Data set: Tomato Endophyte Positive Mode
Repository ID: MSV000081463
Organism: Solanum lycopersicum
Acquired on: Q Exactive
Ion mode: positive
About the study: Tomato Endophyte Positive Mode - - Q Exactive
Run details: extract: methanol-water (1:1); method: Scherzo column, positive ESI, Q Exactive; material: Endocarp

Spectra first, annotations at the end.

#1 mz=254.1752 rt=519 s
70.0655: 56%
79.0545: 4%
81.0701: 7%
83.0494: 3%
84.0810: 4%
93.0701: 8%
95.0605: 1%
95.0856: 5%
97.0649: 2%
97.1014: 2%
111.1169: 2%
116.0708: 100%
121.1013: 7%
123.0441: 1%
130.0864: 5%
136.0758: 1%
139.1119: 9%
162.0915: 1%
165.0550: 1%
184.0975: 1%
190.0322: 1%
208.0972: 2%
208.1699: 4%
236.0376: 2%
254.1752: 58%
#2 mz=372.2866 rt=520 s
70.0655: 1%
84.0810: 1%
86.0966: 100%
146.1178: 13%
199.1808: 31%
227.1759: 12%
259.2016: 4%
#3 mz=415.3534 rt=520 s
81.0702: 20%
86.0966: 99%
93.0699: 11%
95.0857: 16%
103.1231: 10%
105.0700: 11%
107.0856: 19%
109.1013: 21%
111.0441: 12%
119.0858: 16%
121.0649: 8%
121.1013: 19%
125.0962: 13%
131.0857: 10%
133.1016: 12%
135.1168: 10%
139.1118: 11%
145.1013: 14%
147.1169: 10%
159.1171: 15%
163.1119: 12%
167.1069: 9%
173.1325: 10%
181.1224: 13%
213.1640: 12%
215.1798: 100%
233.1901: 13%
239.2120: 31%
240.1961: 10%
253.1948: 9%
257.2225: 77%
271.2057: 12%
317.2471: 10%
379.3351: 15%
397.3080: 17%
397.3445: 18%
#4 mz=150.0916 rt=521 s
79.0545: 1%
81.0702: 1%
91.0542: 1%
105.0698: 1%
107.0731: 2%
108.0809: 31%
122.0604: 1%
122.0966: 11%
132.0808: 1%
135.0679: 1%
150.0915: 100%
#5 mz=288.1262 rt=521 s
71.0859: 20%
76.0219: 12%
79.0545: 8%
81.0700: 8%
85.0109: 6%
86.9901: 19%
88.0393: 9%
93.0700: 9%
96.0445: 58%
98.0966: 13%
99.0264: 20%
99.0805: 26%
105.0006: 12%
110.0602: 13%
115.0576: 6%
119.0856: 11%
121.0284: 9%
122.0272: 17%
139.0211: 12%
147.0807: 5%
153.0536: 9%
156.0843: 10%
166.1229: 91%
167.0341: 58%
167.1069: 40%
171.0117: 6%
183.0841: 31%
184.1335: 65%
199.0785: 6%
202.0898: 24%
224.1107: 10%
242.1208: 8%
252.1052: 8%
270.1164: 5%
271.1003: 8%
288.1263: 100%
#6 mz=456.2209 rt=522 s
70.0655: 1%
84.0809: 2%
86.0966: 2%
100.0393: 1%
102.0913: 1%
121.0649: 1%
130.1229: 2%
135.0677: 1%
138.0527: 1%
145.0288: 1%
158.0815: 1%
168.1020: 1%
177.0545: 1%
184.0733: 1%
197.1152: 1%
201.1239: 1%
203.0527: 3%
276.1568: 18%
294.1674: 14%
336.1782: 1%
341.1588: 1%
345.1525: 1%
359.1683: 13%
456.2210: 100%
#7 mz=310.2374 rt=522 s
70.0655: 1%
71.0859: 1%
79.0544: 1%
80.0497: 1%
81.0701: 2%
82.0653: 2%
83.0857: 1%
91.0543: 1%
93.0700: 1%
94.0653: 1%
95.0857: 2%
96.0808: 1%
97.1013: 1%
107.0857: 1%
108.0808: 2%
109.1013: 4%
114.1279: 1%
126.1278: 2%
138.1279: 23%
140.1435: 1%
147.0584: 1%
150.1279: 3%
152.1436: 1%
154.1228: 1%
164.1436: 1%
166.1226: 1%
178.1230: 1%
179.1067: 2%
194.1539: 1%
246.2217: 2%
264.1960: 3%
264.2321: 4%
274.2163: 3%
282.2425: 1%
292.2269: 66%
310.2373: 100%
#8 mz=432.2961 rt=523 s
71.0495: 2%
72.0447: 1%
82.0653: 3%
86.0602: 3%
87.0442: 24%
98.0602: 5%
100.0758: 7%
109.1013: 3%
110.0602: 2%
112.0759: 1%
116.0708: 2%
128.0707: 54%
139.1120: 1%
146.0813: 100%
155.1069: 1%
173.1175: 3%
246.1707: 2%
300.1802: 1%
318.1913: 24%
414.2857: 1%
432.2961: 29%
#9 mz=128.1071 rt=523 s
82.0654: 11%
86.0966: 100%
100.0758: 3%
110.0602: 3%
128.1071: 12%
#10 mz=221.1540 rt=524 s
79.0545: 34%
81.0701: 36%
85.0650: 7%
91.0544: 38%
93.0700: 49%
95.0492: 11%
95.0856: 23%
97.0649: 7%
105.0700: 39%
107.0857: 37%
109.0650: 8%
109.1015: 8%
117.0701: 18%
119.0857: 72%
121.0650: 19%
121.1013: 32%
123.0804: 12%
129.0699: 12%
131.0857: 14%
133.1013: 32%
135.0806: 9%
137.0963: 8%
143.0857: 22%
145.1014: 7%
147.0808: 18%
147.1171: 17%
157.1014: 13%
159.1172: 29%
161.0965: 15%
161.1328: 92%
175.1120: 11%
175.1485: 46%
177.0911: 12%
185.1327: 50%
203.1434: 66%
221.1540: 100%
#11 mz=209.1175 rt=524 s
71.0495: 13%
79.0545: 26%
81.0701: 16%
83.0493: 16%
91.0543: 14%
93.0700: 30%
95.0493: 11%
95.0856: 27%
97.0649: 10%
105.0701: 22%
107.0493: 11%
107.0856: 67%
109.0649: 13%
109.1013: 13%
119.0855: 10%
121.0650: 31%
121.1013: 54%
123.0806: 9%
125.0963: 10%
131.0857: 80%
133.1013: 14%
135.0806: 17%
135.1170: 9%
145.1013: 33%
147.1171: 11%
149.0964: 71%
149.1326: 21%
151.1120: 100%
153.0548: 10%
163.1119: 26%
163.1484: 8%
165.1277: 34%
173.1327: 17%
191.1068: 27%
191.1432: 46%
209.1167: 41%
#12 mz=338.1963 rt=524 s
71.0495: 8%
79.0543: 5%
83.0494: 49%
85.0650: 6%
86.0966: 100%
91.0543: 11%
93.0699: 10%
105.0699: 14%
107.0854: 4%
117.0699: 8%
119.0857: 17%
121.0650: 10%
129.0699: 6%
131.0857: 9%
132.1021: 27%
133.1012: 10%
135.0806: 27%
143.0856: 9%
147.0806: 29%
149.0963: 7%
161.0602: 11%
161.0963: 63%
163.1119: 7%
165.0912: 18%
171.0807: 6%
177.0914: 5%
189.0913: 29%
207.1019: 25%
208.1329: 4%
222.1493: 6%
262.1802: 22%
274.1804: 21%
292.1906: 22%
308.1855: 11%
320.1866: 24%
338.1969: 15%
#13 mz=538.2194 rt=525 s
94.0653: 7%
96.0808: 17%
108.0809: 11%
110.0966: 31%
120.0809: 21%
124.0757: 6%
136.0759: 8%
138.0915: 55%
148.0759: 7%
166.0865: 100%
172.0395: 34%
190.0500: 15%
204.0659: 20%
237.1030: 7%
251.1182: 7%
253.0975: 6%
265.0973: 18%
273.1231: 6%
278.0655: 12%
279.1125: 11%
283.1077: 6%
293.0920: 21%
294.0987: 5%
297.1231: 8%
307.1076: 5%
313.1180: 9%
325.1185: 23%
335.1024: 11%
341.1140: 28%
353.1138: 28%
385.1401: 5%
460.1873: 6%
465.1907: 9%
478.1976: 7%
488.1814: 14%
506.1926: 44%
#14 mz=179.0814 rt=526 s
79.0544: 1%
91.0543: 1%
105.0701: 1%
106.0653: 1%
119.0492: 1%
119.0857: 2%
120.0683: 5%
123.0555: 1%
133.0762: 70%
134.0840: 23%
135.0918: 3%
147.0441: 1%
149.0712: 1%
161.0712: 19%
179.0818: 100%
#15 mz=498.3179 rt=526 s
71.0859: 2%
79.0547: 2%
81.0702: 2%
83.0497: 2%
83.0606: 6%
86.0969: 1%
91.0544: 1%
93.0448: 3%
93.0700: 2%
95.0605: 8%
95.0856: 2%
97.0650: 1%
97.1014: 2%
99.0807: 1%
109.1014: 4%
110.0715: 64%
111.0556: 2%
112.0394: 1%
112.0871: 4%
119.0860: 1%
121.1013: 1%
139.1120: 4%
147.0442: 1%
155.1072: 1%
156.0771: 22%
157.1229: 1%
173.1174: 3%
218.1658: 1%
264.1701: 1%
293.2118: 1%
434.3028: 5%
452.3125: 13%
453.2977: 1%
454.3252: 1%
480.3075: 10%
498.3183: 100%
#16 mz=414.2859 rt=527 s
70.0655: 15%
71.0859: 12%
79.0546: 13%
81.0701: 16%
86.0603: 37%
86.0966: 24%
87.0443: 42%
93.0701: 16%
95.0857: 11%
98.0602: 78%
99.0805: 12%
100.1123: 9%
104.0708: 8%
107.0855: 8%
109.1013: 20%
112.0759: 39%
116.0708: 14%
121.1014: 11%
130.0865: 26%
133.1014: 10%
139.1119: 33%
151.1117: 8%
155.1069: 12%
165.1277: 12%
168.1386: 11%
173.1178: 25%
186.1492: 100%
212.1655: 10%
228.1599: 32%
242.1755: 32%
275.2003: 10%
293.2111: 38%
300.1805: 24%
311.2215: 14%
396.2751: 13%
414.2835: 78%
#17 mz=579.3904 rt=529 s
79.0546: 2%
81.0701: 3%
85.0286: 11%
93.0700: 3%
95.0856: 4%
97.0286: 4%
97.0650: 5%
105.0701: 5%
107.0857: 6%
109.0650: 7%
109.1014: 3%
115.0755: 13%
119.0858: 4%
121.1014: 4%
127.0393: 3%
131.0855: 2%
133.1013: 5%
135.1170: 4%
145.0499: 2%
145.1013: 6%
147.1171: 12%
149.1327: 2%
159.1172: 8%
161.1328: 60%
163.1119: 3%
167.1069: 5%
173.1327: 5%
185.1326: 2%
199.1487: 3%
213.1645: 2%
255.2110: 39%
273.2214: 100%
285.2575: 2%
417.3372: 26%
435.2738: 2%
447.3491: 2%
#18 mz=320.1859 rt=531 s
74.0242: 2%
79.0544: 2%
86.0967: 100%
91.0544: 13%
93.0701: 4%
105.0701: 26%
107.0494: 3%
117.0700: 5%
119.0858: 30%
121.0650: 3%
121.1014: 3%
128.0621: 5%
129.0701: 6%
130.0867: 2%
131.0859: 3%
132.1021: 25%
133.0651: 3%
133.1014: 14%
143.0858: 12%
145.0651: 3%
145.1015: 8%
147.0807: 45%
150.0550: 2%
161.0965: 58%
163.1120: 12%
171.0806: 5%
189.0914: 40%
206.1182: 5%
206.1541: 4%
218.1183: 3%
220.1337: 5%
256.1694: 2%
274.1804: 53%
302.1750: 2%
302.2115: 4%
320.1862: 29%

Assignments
1 (254.1752): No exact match. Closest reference: 3-hydroxylauroyl proline, CCCCCCCCCC(O)CC(=O)N1CCCC1C(=O)O ([M+H-H2O]+ 296.2220), shifted by -42.0470 (-C3H6). (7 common, 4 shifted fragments) That gives C14H24NO3+. The link is tentative.
2 (372.2866): Likely formula C19H37N3O4 ([M+H]+, ion C19H38N3O4+).
3 (415.3534): Ion formula probably C23H47N2O4+.
4 (150.0916): Composition C9H12NO+; not identified further.
5 (288.1262): Composition C13H22NO4S+; not identified further. Likely class: Carboxylic acids and derivatives.
6 (456.2209): Likely formula C20H35NO9 ([M+Na]+, ion C20H35NNaO9+). Likely class: Fatty Acyls.
7 (310.2374): Composition C18H32NO3+; not identified further.
8 (432.2961): Ion formula probably C22H42NO7+.
9 (128.1071): Likely formula C7H13NO ([M+H]+, ion C7H14NO+).
Chance of each structure for C7H13NO [M+H]+: 1-acetylpiperidine, CC(=O)N1CCCCC1 33% | none of these 67%
10 (221.1540): Composition C14H21O2+; not identified further.
11 (209.1175): Composition C12H17O3+; not identified further.
12 (338.1963): Composition C18H28NO5+; not identified further. Likely class: Carboxylic acids and derivatives.
Chance of each structure for C18H27NO5 [M+H]+: CCC(C)C(NC(=O)CC1CCC(=O)C1CC=CCC=O)C(=O)O 12% | none of these 88%
13 (538.2194): Likely formula C28H31N3O8 ([M+H]+, ion C28H32N3O8+).
14 (179.0814): Composition C9H11N2O2+; not identified further.
15 (498.3179): Level 3: related to the [M+H]+ ion of C14:0 N-Acyl Histidine, CCCCCCCCCCCCCC(=O)NC(Cc1c[nH]cn1)C(=O)O, with +C5H8O4 (+132.0423 Da). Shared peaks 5, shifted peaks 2. So [M+H]+ of C25H43N3O7. The link is tentative.
16 (414.2859): Ion formula probably C22H40NO6+.
17 (579.3904): C33H54O8, [M+H]+: Timosaponin a1 or an isomer (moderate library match). CC1CCC2(OC1)OC1CC3C4CCC5CC(OC6OC(CO)C(O)C(O)C6O)CCC5(C)C4CCC3(C)C1C2C. Belongs to Steroids and steroid derivatives.
18 (320.1859): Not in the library, but it fragments like JA-L-Ile (CCC=CCC1C(=O)CCC1CC(=O)NC(C(=O)O)C(C)CC) offset by -4.0313 = -H4. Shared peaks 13, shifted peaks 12. Formula C18H25NO4, [M+H]+. The formula is firmer than the structure.
